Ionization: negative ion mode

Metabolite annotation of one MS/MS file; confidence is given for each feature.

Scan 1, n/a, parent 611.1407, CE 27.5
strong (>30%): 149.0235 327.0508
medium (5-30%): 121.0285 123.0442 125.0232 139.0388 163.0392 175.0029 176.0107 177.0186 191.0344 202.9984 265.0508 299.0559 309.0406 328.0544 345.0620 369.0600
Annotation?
Ion C30H27O14-, likely [M-H]- of C30H28O14; structure open. Estimated probability 1.00.
Peaks: 345.0620 = C17H13O8-; 327.0508 = C17H11O7-; 309.0406 = C17H9O6-; 299.0559 = C16H11O6-; 265.0508 = C16H9O4-; 191.0344 = C10H7O4-; 177.0186 = C9H5O4-; 163.0392 = C9H7O3-; 149.0235 = C8H5O3-; 123.0442 = C7H7O2-

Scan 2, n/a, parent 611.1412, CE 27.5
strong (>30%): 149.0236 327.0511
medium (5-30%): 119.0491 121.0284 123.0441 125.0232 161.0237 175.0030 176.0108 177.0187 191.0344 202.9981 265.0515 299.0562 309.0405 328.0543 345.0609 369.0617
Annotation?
Ion C30H27O14-, likely [M-H]- of C30H28O14; structure open. Estimated probability 1.00.
Peaks: 369.0617 = C19H13O8-; 345.0609 = C17H13O8-; 327.0511 = C17H11O7-; 309.0405 = C17H9O6-; 299.0562 = C16H11O6-; 265.0515 = C16H9O4-; 191.0344 = C10H7O4-; 177.0187 = C9H5O4-; 161.0237 = C9H5O3-; 149.0236 = C8H5O3-; 123.0441 = C7H7O2-

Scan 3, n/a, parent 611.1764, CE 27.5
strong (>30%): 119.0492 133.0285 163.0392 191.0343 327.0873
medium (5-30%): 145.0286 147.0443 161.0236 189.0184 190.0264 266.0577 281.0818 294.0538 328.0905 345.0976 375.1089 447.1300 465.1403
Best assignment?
Ion C31H31O13-, likely [M-H]- of C31H32O13; structure open. Estimated probability 0.99.
Peaks: 465.1403 = C22H25O11-; 447.1300 = C22H23O10-; 375.1089 = C19H19O8-; 345.0976 = C18H17O7-; 327.0873 = C18H15O6-; 281.0818 = C17H13O4-; 266.0577 = C16H10O4-•; 191.0343 = C10H7O4-; 190.0264 = C10H6O4-•; 163.0392 = C9H7O3-; 161.0236 = C9H5O3-; 147.0443 = C9H7O2-; 145.0286 = C9H5O2-; 133.0285 = C8H5O2-; 119.0492 = C8H7O-

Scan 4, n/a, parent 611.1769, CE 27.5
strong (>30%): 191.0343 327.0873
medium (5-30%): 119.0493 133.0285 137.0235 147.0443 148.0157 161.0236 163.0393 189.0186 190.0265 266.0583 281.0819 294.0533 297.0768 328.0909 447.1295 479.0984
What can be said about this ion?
Ion C31H31O13-, likely [M-H]- of C31H32O13; structure open. Estimated probability 0.99.
Peaks: 479.0984 = C25H19O10-; 447.1295 = C22H23O10-; 327.0873 = C18H15O6-; 297.0768 = C17H13O5-; 294.0533 = C17H10O5-•; 281.0819 = C17H13O4-; 266.0583 = C16H10O4-•; 191.0343 = C10H7O4-; 190.0265 = C10H6O4-•; 163.0393 = C9H7O3-; 161.0236 = C9H5O3-; 147.0443 = C9H7O2-; 137.0235 = C7H5O3-; 133.0285 = C8H5O2-; 119.0493 = C8H7O-

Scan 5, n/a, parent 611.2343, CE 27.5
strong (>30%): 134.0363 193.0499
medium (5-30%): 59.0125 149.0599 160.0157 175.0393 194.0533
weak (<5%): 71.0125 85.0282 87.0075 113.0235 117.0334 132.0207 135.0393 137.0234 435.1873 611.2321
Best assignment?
Level 4: C29H31F3N8O4 | [M-H]-.
